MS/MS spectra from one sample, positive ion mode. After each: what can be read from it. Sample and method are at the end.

add_spectrum(Spectrum="F1", SelectedIonMz=418.1350, Z="1+", mz=[298.0469,232.9316,231.0535,159.0312,154.0599,153.0549,146.0539,145.0497,140.0693,129.0193,128.0439,127.0391,121.0286,109.0298,105.0185,99.0452,98.0327,97.0286,90.9773,87.0088,85.0286,81.0339], intensity=[3,3,13,20,4,42,3,57,3,3,5,91,17,23,47,16,4,100,5,14,61,18], label=["","","","C9H5NO2+•","","C8H9O3+","","C6H9O4+","","","","C6H7O3+","C7H5O2+","","C3H5O4+","C5H7O2+","","C5H5O2+","","C3H3O3+","C4H5O2+","C5H5O+"])
Call: Composition C17H24NO11+; not identified further. Likely class: Organooxygen compounds. (p = 1.00). It comes off at 2.6 min.

add_spectrum(Spectrum="F2", SelectedIonMz=788.6133, Z="1+", mz=[448.3591,447.3471,233.1780,221.1420,212.1365,190.1202,186.0810,185.0772,184.0734,177.1122,175.1354,168.1070,146.0939,133.0860,128.1183,128.0819,126.1027,125.0835,125.0724,125.0014,124.0892,124.0818,117.0911,115.0755,111.1180,102.0677,97.1021,90.0639,89.0598,87.0442,86.0967,85.1013,85.0768,83.0864,81.0708,80.0547], intensity=[5,8,5,7,6,11,5,13,65,25,9,14,12,59,10,8,24,14,9,5,13,14,33,9,4,20,6,6,100,20,8,16,5,5,5,15], label=["","","","","","","","","C5H15NO4P+","","","","","","","","","","","","","","C6H13O2+","C6H11O2+","","","C7H13+","","","C4H7O2+","C5H12N+","C6H13+","","C6H11+","C6H9+",""])
Call: PC 36:1, C44H86NO8P, [M+H]+; phosphatidylcholine by its class-specific fragments. It comes off at 5.9 min.

add_spectrum(Spectrum="F3", SelectedIonMz=322.1146, Z="1+", mz=[295.0949,284.9955,281.0238,261.0899,258.1365,235.0745,174.9705,161.0719,150.0567,146.0614,145.0862,145.0511,144.0390,143.0341,138.0551,127.0764,127.0391,126.0275,125.0234,115.9713,110.0614,99.0445,97.0292,88.9753,87.0999,85.0294,81.0706,76.0915], intensity=[6,3,5,11,4,3,3,3,3,3,4,13,3,71,36,6,36,6,100,3,4,4,4,2,2,12,3,2], label=["","","","","","","","","","","","","","C6H7O4+","","C7H11O2+","C6H7O3+","","C6H5O3+","","","C5H7O2+","","","","C4H5O2+","",""])
Call: Composition C12H20NO9+; not identified further. Likely class: Organooxygen compounds. (p = 1.00). It comes off at 0.6 min.

add_spectrum(Spectrum="F4", SelectedIonMz=816.6450, Z="1+", mz=[637.5979,636.5934,447.3467,341.3418,280.2630,262.2527,221.1387,177.1123,161.1178,134.0893,133.0860,131.0704,117.0910,111.1169,107.0704,97.1012,90.0631,89.0598,87.0442,85.1013,83.0857,81.0701], intensity=[3,5,6,3,3,3,3,16,2,4,61,4,12,5,2,8,4,100,12,15,5,2], label=["","C40H78NO4+","C28H47O4+","","","","","C8H17O4+","","","C6H13O3+","","C6H13O2+","C8H15+","","C7H13+","","C4H9O2+","C4H7O2+","C6H13+","C6H11+",""])
Call: C42H90NO13+; most likely C42H86O13 as [M+NH4]+. No structure assigned. Likely class: Organooxygen compounds. (p = 0.96). It comes off at 6.2 min.
Ranked candidates for C42H86O13 [M+NH4]+: CCCCCCCCCCCCCCCCCCOCCOCCOCCOCCOCCOCCOCCOCCOCCOCCOCCOCCO 30%; other 70%

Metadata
Species: Zea mays
Mass spectrometer: Q-Exactive
Preparation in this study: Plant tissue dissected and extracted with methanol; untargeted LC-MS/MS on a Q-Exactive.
Material: corn plant tissue
Extract: methanol
Treatment: untreated control
Study: Corn-Bacillus Interaction V
